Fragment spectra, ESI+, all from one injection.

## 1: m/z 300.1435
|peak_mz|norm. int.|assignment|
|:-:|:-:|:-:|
|121.065|782|C8H9O+ loss of C6H13NO5|
|122.068|105||
|144.066|64|C6H10NO3+ loss of C8H12O3|
|150.091|59|C9H12NO+ loss of C5H10O5|
|162.076|57|C6H12NO4+ loss of C8H10O2|
|264.123|67|C14H18NO4+ loss of 2 H2O|
|282.134|999|C14H20NO5+ loss of H2O|
|283.136|116||
|283.165|54||
|300.144|179|C14H22NO6+ precursor|
ID: C14H22NO6+; most likely C14H21NO6 as [M+H]+. No structure assigned. Confidence 0.98. Retention time: 21 s.
Possible structures for C14H21NO6 [M+H]+ (probability): Oc1ccc(CCNCC2(O)OCC(O)C(O)C2O)cc1 (in silico): 0.06 | OCC1OC(O)(CNCCc2ccc(O)cc2)C(O)C1O (in silico): 0.05 | other: 0.89

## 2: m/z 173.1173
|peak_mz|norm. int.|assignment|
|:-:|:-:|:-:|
|95.085|264|C7H11+ loss of C2H6O3|
|97.065|999|C6H9O+ loss of C3H8O2|
|100.112|284||
|122.019|231||
|123.080|181|C8H11O+ loss of CH6O2|
|128.144|179||
|131.930|134||
|141.091|665|C8H13O2+ loss of CH4O|
|149.941|168||
|150.014|448||
ID: C9H17O3+; most likely C9H16O3 as [M+H]+. No structure assigned. Confidence 0.94. Retention time: 132 s.

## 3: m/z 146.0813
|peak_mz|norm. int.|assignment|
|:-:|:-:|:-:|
|84.045|74|C4H6NO+ loss of C2H6O2|
|85.028|51|C4H5O2+ loss of C2H7NO|
|86.060|999|C4H8NO+ loss of C2H4O2|
|87.044|77|C4H7O2+ loss of C2H5NO|
|97.008|48||
|100.112|240||
|118.968|45||
|122.019|118||
|123.965|55||
|146.081|47|C6H12NO3+ precursor|
ID: C6H12NO3+; most likely C6H11NO3 as [M+H]+. No structure assigned. Confidence 0.96. Retention time: 23 s.
Possible structures for C6H11NO3 [M+H]+ (probability): 4-acetamidobutanoate, CC(=O)NCCCC(=O)O: 0.25 | other: 0.75

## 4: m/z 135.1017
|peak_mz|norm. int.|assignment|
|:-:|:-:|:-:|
|55.935|108||
|56.966|44||
|59.050|117|C3H7O+ loss of C3H8O2|
|73.065|999|C4H9O+ loss of C2H6O2|
|78.997|80||
|89.060|124|C4H9O2+ loss of C2H6O|
|91.054|365||
|97.008|78||
|125.003|56||
ID: C6H15O3+; most likely C6H14O3 as [M+H]+. No structure assigned. Class: Organooxygen compounds. Confidence 0.95. Retention time: 49 s.
Possible structures for C6H14O3 [M+H]+ (probability): 2-(2-Ethoxyethoxy)ethanol, CCOCCOCCO: 0.34 | Diglyme, COCCOCCOC: 0.06 | other: 0.60

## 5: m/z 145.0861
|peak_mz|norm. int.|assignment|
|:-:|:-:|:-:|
|81.070|398|C6H9+ loss of CH2O2 + H2O|
|84.960|136||
|85.028|403|C4H5O2+ loss of C3H8O|
|85.065|117|C5H9O+ loss of C2H4O2|
|99.044|115|C5H7O2+ loss of C2H6O|
|100.112|463||
|109.065|124|C7H9O+ loss of 2 H2O|
|121.966|195||
|122.019|603||
|127.076|999|C7H11O2+ loss of H2O|
ID: C7H13O3+; most likely C7H12O3 as [M+H]+. No structure assigned. Confidence 0.93. Retention time: 36 s.

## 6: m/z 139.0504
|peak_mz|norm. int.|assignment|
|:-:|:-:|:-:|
|70.942|117||
|93.045|74|C5H5N2+ loss of CH2O2|
|95.060|90|C5H7N2+ loss of CO2|
|111.968|362||
|112.039|263|C5H6NO2+ loss of HCN|
|121.040|999|C6H5N2O+ loss of H2O|
|121.065|70||
|122.060|104||
|129.979|86||
|139.050|717|C6H7N2O2+ precursor|
ID: C6H7N2O2+; most likely C6H6N2O2 as [M+H]+. No structure assigned. Confidence 0.95. Retention time: 19 s.
Possible structures for C6H6N2O2 [M+H]+ (probability): Urocanic acid, O=C(O)C=Cc1cnc[nH]1: 0.36 | 2-aminonicotinic acid, Nc1ncccc1C(=O)O: 0.14 | other: 0.50

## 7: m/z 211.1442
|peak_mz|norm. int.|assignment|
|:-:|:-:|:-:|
|105.034|141|C7H5O+ loss of C4H14N2O|
|116.071|86|C5H10NO2+ loss of C6H9N|
|140.047|118||
|149.060|264||
|155.070|171||
|163.039|114||
|193.134|930|C11H17N2O+ loss of H2O|
|194.137|158||
|195.149|130||
|211.144|999|C11H19N2O2+ precursor|
ID: C11H19N2O2+; most likely C11H18N2O2 as [M+H]+. No structure assigned. Confidence 0.74. Retention time: 121 s.
Possible structures for C11H18N2O2 [M+H]+ (probability): 8-(1H-imidazol-5-yl)octanoic acid, O=C(O)CCCCCCCc1cnc[nH]1: 0.35 | other: 0.65

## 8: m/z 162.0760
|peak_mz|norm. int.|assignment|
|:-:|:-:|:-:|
|60.045|347|C2H6NO+ loss of C4H6O3|
|69.034|647|C4H5O+ loss of C2H7NO3|
|72.045|659|C3H6NO+ loss of C3H6O3|
|84.044|455|C4H6NO+ loss of C2H6O3|
|84.960|386||
|85.028|999|C4H5O2+ loss of C2H7NO2|
|97.028|996|C5H5O2+ loss of CH7NO2|
|127.039|467|C6H7O3+ loss of H2O + NH3|
|144.066|648|C6H10NO3+ loss of H2O|
|162.076|715|C6H12NO4+ precursor|
ID: Ion formula C6H12NO4+; adduct and structure open. Confidence 1.00. Retention time: 15 s.

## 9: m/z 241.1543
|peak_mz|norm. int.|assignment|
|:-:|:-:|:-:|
|95.049|33|C6H7O+ loss of C6H14N2O2|
|97.903|27||
|98.905|24||
|114.138|24||
|177.139|39|C11H17N2+ loss of CH2O2 + H2O|
|182.082|40|C9H12NO3+ loss of C3H9N|
|205.133|144|C12H17N2O+ loss of 2 H2O|
|223.144|205|C12H19N2O2+ loss of H2O|
|224.148|40||
|241.154|999|C12H21N2O3+ precursor|
ID: C12H21N2O3+; most likely C12H20N2O3 as [M+H]+. No structure assigned. Confidence 0.93. Retention time: 65 s.

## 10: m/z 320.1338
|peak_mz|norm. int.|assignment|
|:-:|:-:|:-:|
|85.029|172|C4H5O2+|
|89.869|57||
|109.028|413|C6H5O2+|
|123.080|60|C8H11O+ loss of C5H11NO7|
|127.039|57|C6H7O3+ loss of C7H15NO5|
|141.055|999|C7H9O3+ loss of C6H13NO5|
|145.051|49|C6H9O4+ loss of C7H13NO4|
|173.130|53||
|238.143|61||
|317.953|63||
ID: Ion formula C13H22NO8+; adduct and structure open. Class: Organooxygen compounds. Confidence 1.00. Retention time: 30 s.

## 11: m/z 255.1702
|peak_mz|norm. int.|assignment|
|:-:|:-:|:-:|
|89.060|11||
|167.070|12|C9H11O3+ loss of C4H12N2|
|191.155|27|C12H19N2+ loss of CH2O2 + H2O|
|219.149|169|C13H19N2O+ loss of 2 H2O|
|220.153|35||
|232.928|7||
|237.160|191|C13H21N2O2+ loss of H2O|
|238.163|27||
|239.149|9||
|255.170|999|C13H23N2O3+ precursor|
ID: C13H23N2O3+; most likely C13H22N2O3 as [M+H]+. No structure assigned. Confidence 0.71. Retention time: 131 s.
Possible structures for C13H22N2O3 [M+H]+ (probability): O=C(O)CCCCCCCCC(O)c1cnc[nH]1 (in silico): 0.11 | other: 0.89

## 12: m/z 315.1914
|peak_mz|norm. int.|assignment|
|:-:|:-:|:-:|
|87.044|209|C4H7O2+|
|89.060|91|C4H9O2+|
|103.039|136|C4H7O3+|
|133.086|40|C6H13O3+ loss of C9H14N2O2|
|219.149|73|C13H19N2O+ loss of C2H8O4|
|237.160|80|C13H21N2O2+ loss of C2H6O3|
|261.160|80|C15H21N2O2+ loss of 3 H2O|
|279.170|71|C15H23N2O3+ loss of 2 H2O|
|297.181|100|C15H25N2O4+ loss of H2O|
|315.191|999|C15H27N2O5+ precursor|
ID: C15H27N2O5+; most likely C15H26N2O5 as [M+H]+. No structure assigned. Confidence 0.89. Retention time: 116 s.

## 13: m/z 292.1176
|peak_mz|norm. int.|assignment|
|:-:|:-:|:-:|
|122.060|999|C7H8NO+ loss of C8H10O4|
|123.068|336|C7H9NO+•|
|140.071|85|C7H10NO2+ loss of C8H8O3|
|171.065|287|C8H11O4+ loss of C7H7NO|
|246.112|80|C14H16NO3+ loss of CH2O2|
|250.881|69||
|260.092|238|C14H14NO4+ loss of CH4O|
|274.107|92|C15H16NO4+ loss of H2O|
|277.095|69||
|292.118|526|C15H18NO5+ precursor|
ID: Ion formula C15H18NO5+; adduct and structure open. Confidence 0.99. Retention time: 27 s.

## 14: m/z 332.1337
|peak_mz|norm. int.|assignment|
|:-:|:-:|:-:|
|108.044|71|C6H6NO+|
|168.066|273|C8H10NO3+ loss of C6H12O5|
|169.074|86||
|170.081|236|C8H12NO3+ loss of C6H10O5|
|182.081|254|C9H12NO3+ loss of C5H10O5|
|224.092|115|C11H14NO4+ loss of C3H8O4|
|296.113|142|C14H18NO6+ loss of 2 H2O|
|314.123|999|C14H20NO7+ loss of H2O|
|315.127|193||
|332.133|48|C14H22NO8+ precursor|
ID: C14H22NO8+; most likely C14H21NO8 as [M+H]+. No structure assigned. Confidence 0.98. Retention time: 22 s.

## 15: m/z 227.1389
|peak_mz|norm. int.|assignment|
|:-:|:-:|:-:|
|70.065|133|C4H8N+ loss of C7H11NO3|
|90.976|69||
|112.087|37||
|113.964|45||
|128.951|38||
|163.123|47|C10H15N2+ loss of CH2O2 + H2O|
|191.118|209|C11H15N2O+ loss of 2 H2O|
|209.128|419|C11H17N2O2+ loss of H2O|
|210.132|45||
|227.139|999|C11H19N2O3+ precursor|
ID: Ion formula C11H19N2O3+; adduct and structure open. Confidence 0.98. Retention time: 31 s.

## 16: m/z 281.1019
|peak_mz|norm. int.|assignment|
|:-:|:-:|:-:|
|81.034|999|C5H5O+|
|90.977|424||
|91.888|262||
|191.070|255|C11H11O3+ loss of C3H6O3|
|221.081|639|C12H13O4+ loss of C2H4O2|
|235.096|433|C13H15O4+ loss of CH2O2|
|259.027|220||
|263.091|892|C14H15O5+ loss of H2O|
|265.141|231||
|281.101|459|C14H17O6+ precursor|
ID: Ion formula C14H17O6+; adduct and structure open. Confidence 0.97. Retention time: 132 s.

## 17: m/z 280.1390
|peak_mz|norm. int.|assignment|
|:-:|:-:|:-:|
|118.086|133|C5H12NO2+ loss of C6H10O5|
|130.086|162|C6H12NO2+ loss of C5H10O5|
|174.969|131||
|186.969|223||
|196.097|137|C10H14NO3+ loss of CH8O4|
|216.123|237|C10H18NO4+ loss of CH2O2 + H2O|
|234.990|163||
|244.118|381|C11H18NO5+ loss of 2 H2O|
|262.128|999|C11H20NO6+ loss of H2O|
|263.132|144||
ID: C11H22NO7+; most likely C11H21NO7 as [M+H]+. No structure assigned. Class: Carboxylic acids and derivatives. Confidence 0.95. Retention time: 18 s.
Possible structures for C11H21NO7 [M+H]+ (probability): N-(1-Deoxy-1-fructosyl)valine, CC(C)C(NCC1(O)OC(CO)C(O)C1O)C(=O)O: 0.15 | CC(C)C(NCC(=O)C(O)C(O)C(O)CO)C(=O)O: 0.08 | N-(1-deoxy-fructopyranos-1-yl)-valine betaine, CC(C)C(NCC1(O)OCC(O)C(O)C1O)C(=O)O: 0.07 | other: 0.70

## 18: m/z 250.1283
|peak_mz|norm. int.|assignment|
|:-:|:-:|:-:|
|72.081|116|C4H10N+ loss of C6H10O6|
|88.076|130|C4H10NO+ loss of C6H10O5|
|156.066|126|C7H10NO3+ loss of C3H10O3|
|166.086|101|C9H12NO2+ loss of CH8O4|
|174.076|729|C7H12NO4+ loss of C3H8O2|
|196.097|78|C10H14NO3+ loss of 3 H2O|
|214.108|475|C10H16NO4+ loss of 2 H2O|
|232.118|999|C10H18NO5+ loss of H2O|
|233.121|108||
|250.128|206|C10H20NO6+ precursor|
ID: C10H20NO6+; most likely C10H19NO6 as [M+H]+. No structure assigned. Confidence 0.93. Retention time: 17 s.
Possible structures for C10H19NO6 [M+H]+ (probability): CC(=O)CCNC1C(O)OC(CO)C(O)C1O: 0.25 | CC(=O)CCNC(C=O)C(O)C(O)C(O)CO (in silico): 0.08 | other: 0.67

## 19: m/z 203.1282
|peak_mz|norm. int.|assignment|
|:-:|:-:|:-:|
|81.070|167|C6H9+ loss of C4H10O4|
|83.086|216|C6H11+ loss of C4H8O4|
|95.086|190|C7H11+ loss of C3H8O4|
|109.065|157|C7H9O+ loss of C3H10O3|
|123.081|999|C8H11O+ loss of C2H8O3|
|141.091|249|C8H13O2+ loss of C2H6O2|
|151.075|816|C9H11O2+ loss of CH8O2|
|169.086|395|C9H13O3+ loss of CH6O|
|187.097|354|C9H15O4+ loss of CH4|
|203.128|102|C10H19O4+ precursor|
ID: Ion formula C10H19O4+; adduct and structure open. Confidence 0.98. Retention time: 131 s.

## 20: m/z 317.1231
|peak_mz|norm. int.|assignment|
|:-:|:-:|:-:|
|167.070|329|C9H11O3+ loss of C5H10O5|
|182.058|254|C9H10O4+•|
|185.081|318|C9H13O4+ loss of C5H8O4|
|194.058|999|C10H10O4+•|
|197.081|726|C10H13O4+ loss of C4H8O4|
|209.081|837|C11H13O4+ loss of C3H8O4|
|227.091|218|C11H15O5+ loss of C3H6O3|
|251.091|214|C13H15O5+ loss of CH6O3|
|263.092|404|C14H15O5+ loss of 3 H2O|
|281.102|263|C14H17O6+ loss of 2 H2O|
ID: C14H21O8+; most likely C14H20O8 as [M+H]+. No structure assigned. Confidence 0.94. Retention time: 134 s.

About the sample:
Sample origin: Homo sapiens
Acquired on: Q Exactive
Method: positive mode, Q Exactive
Material: stool
Clinical group: schizophrenia
Project: Schizophrenia and aging study
